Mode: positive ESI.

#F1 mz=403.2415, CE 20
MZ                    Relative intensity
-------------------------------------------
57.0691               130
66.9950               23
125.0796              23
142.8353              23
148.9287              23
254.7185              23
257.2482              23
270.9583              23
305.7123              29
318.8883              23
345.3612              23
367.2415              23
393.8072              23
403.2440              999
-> No confident match or formula. RT 1211 s.

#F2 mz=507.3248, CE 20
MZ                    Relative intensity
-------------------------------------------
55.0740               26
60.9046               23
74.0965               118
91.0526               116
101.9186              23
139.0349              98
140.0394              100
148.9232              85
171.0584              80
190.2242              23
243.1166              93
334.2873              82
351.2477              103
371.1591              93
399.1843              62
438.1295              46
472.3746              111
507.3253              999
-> No annotation. RT 1211 s.

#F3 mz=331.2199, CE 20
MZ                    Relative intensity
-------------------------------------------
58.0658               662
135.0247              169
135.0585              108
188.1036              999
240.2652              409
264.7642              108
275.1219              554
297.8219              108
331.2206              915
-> No confident match or formula. RT 1213 s.

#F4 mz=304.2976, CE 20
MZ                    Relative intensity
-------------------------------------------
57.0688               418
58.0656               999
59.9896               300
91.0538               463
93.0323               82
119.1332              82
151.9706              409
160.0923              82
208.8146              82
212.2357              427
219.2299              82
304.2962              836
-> The ion is C21H38N+. Class: Benzene and substituted derivatives. RT 1217 s.
Assigned peaks: 304.2962 = precursor; 212.2357 = C14H30N+ (C7H8 lost); 91.0538 = C7H7+; 58.0656 = C3H8N+; 57.0688 = C4H9+

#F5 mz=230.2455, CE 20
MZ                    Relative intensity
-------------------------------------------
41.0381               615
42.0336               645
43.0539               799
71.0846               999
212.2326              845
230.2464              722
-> The ion is C14H32NO+. RT 1220 s.
Assigned peaks: 230.2464 = precursor; 71.0846 = C5H11+; 43.0539 = C3H7+; 42.0336 = C2H4N+; 41.0381 = C3H5+

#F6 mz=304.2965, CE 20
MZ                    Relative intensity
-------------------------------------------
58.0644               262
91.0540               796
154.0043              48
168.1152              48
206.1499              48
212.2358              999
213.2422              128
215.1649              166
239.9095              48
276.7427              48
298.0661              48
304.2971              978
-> [M]+ of C21H38N: Benzododecinium, CCCCCCCCCCCC[N+](C)(C)Cc1ccccc1, or an isomer much like it. Class: Benzene and substituted derivatives. RT 1221 s.
Possible structures for C21H38N [M]+ (probability): Benzododecinium, CCCCCCCCCCCC[N+](C)(C)Cc1ccccc1: 0.93; something else: 0.07
Assigned peaks: 304.2971 = precursor; 212.2358 = C14H30N+ (C7H8 lost); 91.0540 = C7H7+; 58.0644 = C3H8N+

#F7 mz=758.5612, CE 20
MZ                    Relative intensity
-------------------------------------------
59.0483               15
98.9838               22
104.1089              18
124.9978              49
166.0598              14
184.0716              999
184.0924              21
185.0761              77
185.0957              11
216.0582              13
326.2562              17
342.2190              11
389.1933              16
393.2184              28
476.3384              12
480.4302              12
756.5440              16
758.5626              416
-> Fragments are those of a phosphatidylcholine. Mass fits PC 34:2, C42H80NO8P, as [M+H]+. Only the total of carbons and double bonds is known. RT 1222 s.
Assigned peaks: 758.5626 = precursor; 184.0716 = C5H15NO4P+

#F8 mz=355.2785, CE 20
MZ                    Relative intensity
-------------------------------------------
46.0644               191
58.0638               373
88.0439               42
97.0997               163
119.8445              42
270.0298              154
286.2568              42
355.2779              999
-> No confident match or formula. RT 1223 s.

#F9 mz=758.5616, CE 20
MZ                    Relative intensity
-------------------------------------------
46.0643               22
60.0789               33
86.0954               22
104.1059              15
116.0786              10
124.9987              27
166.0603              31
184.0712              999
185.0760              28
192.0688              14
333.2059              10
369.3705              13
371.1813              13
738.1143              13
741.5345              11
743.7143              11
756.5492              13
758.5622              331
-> [M+H]+ of PC 34:2, C42H80NO8P (rule-based lipid annotation). Sum composition; the individual chains are not resolved. RT 1223 s.
Assigned peaks: 758.5622 = precursor; 184.0712 = C5H15NO4P+

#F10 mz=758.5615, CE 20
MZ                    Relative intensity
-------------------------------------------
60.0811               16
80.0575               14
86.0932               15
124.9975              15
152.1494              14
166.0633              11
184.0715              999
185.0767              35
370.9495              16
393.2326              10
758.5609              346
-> PC 34:2, C42H80NO8P, [M+H]+; phosphatidylcholine by its class-specific fragments. RT 1223 s.
Assigned peaks: 758.5609 = precursor; 184.0715 = C5H15NO4P+

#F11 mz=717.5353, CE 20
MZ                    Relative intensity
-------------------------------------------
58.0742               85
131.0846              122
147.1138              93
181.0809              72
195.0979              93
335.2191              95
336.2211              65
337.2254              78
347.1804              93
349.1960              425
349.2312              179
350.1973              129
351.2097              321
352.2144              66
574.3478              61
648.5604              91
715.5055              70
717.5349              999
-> Unknown. RT 1226 s.

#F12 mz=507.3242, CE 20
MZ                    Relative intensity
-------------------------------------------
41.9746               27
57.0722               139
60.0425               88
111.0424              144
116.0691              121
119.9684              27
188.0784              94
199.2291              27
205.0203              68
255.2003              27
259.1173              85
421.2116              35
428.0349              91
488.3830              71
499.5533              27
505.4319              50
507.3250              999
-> No annotation. RT 1228 s.

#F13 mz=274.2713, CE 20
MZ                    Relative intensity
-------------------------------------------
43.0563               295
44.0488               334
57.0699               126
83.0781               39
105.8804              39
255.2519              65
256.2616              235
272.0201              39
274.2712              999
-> The ion is C16H36NO2+. RT 1229 s.
Possible structures for C16H35NO2 [M+H]+ (probability): Lauryldiethanolamine, CCCCCCCCCCCCN(CCO)CCO: 0.28; 14-(2-hydroxyethylamino)tetradecan-1-ol, OCCCCCCCCCCCCCCNCCO: 0.07; something else: 0.65
Assigned peaks: 274.2712 = precursor; 256.2616 = C16H34NO+ (H2O lost); 57.0699 = C4H9+; 44.0488 = C2H6N+

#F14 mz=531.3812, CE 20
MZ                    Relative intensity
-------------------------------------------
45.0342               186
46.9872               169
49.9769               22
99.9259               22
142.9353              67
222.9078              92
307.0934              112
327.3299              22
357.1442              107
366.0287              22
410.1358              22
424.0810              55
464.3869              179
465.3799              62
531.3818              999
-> No annotation. RT 1231 s.

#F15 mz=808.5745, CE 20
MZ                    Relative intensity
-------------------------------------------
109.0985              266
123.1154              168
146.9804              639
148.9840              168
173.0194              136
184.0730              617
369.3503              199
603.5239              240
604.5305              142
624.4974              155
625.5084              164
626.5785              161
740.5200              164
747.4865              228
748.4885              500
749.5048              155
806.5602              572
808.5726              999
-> The ion is C44H84NNaO8P+. Class: Glycerophospholipids. This ion alone may not settle the call. RT 1233 s.
Assigned peaks: 808.5726 = precursor; 749.5048 = C41H75NaO8P+ (C3H9N lost); 626.5785 = C40H77NNaO2+; 146.9804 = C2H5NaO4P+; 123.1154 = C9H15+

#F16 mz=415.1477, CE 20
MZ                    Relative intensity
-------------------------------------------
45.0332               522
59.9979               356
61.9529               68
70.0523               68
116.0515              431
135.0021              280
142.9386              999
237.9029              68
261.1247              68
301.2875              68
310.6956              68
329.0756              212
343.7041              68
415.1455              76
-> Unassigned. RT 1233 s.

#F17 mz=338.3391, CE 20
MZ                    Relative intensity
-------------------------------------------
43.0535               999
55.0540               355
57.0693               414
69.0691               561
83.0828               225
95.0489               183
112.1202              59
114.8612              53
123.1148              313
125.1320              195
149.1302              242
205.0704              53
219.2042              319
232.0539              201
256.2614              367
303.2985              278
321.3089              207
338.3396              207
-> The ion is C22H44NO+. RT 1234 s.
Assigned peaks: 338.3396 = precursor; 256.2614 = C16H34NO+ (C6H10 lost); 125.1320 = C9H17+; 95.0489 = C6H7O+; 69.0691 = C5H9+; 57.0693 = C4H9+; 55.0540 = C4H7+; 43.0535 = C3H7+

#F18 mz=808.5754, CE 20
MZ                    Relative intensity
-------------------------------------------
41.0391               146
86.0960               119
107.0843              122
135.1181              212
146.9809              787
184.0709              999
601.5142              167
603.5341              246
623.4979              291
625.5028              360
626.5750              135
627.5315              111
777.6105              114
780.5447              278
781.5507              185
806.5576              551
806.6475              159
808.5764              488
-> The ion is C44H84NNaO8P+. Class: Glycerophospholipids. This ion alone may not settle the call. RT 1234 s.
Assigned peaks: 808.5764 = precursor; 780.5447 = C42H80NNaO8P+ (C2H4 lost); 627.5315 = C41H71O4+; 603.5341 = C42H69NO+•; 184.0709 = C9H12O4+•; 146.9809 = C2H5NaO4P+; 107.0843 = C8H11+; 86.0960 = C5H12N+; 41.0391 = C3H5+

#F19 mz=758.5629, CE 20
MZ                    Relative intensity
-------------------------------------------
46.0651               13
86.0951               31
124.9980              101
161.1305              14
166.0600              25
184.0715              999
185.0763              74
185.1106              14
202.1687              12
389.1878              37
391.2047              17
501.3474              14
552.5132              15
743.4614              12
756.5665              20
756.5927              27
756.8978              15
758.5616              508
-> Level 3: PC 34:2 | C42H80NO8P | [M+H]+. RT 1235 s.
Assigned peaks: 758.5616 = precursor; 184.0715 = C5H15NO4P+; 124.9980 = C2H6O4P+

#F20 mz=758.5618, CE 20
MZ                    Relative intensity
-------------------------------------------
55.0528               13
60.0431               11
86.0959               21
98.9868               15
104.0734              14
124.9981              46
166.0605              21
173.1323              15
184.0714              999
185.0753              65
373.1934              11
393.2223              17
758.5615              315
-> PC 34:2, C42H80NO8P, [M+H]+; phosphatidylcholine by its class-specific fragments. RT 1236 s.
Assigned peaks: 758.5615 = precursor; 184.0714 = C5H15NO4P+; 124.9981 = C2H6O4P+

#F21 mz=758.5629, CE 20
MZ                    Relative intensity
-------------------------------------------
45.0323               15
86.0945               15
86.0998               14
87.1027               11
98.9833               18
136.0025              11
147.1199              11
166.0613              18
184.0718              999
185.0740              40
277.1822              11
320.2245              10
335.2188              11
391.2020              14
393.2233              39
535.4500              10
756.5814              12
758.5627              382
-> Level 3: PC 34:2 | C42H80NO8P | [M+H]+. RT 1237 s.
Assigned peaks: 758.5627 = precursor; 184.0718 = C5H15NO4P+

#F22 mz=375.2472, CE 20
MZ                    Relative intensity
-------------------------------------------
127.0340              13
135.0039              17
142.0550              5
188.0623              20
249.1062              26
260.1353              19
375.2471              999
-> Not annotated. RT 1238 s.

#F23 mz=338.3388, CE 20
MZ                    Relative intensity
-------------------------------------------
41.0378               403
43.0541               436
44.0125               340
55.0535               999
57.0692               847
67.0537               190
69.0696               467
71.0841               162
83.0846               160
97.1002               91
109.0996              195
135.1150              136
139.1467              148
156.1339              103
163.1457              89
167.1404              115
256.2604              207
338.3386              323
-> The ion is C22H44NO+. Class: Fatty Acyls. RT 1239 s.
Assigned peaks: 338.3386 = precursor; 139.1467 = C10H19+; 135.1150 = C10H15+; 109.0996 = C8H13+; 97.1002 = C7H13+; 83.0846 = C6H11+; 71.0841 = C5H11+; 69.0696 = C5H9+; 67.0537 = C5H7+; 57.0692 = C4H9+; 55.0535 = C4H7+; 44.0125 = CH2NO+; 43.0541 = C3H7+; 41.0378 = C3H5+

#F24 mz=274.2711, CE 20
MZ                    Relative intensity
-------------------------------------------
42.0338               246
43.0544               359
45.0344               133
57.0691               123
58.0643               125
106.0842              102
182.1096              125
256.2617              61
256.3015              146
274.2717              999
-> The ion is C16H36NO2+. RT 1241 s.
Possible structures for C16H35NO2 [M+H]+ (probability): Lauryldiethanolamine, CCCCCCCCCCCCN(CCO)CCO: 0.43; something else: 0.57
Assigned peaks: 274.2717 = precursor; 256.2617 = C16H34NO+ (H2O lost); 58.0643 = C3H8N+; 57.0691 = C4H9+; 43.0544 = C3H7+; 42.0338 = C2H4N+

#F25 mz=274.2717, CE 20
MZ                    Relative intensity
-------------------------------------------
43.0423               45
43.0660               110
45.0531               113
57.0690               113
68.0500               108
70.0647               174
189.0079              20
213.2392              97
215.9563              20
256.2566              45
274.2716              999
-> The ion is C16H36NO2+. Class: Fatty Acyls. RT 1241 s.
Possible structures (probability): Lauryldiethanolamine, CCCCCCCCCCCCN(CCO)CCO as [M+H]+: 0.47; Ethyl myristate, CCCCCCCCCCCCCC(=O)OCC as [M+NH4]+: 0.08; something else: 0.45
Assigned peaks: 274.2716 = precursor; 70.0647 = C4H8N+; 68.0500 = C4H6N+; 57.0690 = C4H9+

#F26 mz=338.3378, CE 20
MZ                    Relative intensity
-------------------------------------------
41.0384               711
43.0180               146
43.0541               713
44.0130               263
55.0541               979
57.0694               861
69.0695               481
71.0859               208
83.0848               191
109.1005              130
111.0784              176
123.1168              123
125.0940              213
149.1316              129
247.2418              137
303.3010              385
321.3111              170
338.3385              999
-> Ion C22H44NO+, likely [M+H]+ of C22H43NO; structure open. RT 1242 s.
Assigned peaks: 338.3385 = precursor; 149.1316 = C11H17+; 123.1168 = C9H15+; 109.1005 = C8H13+; 83.0848 = C6H11+; 71.0859 = C5H11+; 69.0695 = C5H9+; 57.0694 = C4H9+; 55.0541 = C4H7+; 44.0130 = CH2NO+; 43.0541 = C3H7+; 43.0180 = C2H3O+; 41.0384 = C3H5+

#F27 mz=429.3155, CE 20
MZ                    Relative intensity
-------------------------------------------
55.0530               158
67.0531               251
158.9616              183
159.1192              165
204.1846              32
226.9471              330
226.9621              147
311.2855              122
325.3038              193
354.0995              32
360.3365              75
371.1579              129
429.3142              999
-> Not annotated. RT 1243 s.

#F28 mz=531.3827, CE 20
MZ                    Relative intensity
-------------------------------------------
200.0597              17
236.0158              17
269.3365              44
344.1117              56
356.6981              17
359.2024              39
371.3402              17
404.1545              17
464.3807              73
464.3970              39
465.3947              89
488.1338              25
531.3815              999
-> Unknown. RT 1244 s.

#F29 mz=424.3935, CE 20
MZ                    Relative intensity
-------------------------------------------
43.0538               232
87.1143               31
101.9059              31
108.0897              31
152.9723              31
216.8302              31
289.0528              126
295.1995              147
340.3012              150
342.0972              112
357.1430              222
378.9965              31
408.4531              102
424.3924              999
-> Unassigned. RT 1245 s.

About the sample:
Organism: Homo sapiens
Acquired on: Bruker TIMS tof MS
Study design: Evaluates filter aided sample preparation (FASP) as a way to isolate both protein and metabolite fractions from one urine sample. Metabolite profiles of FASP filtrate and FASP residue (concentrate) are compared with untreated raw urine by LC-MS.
Material: urine
Extract: FASP residue (concentrate)
Run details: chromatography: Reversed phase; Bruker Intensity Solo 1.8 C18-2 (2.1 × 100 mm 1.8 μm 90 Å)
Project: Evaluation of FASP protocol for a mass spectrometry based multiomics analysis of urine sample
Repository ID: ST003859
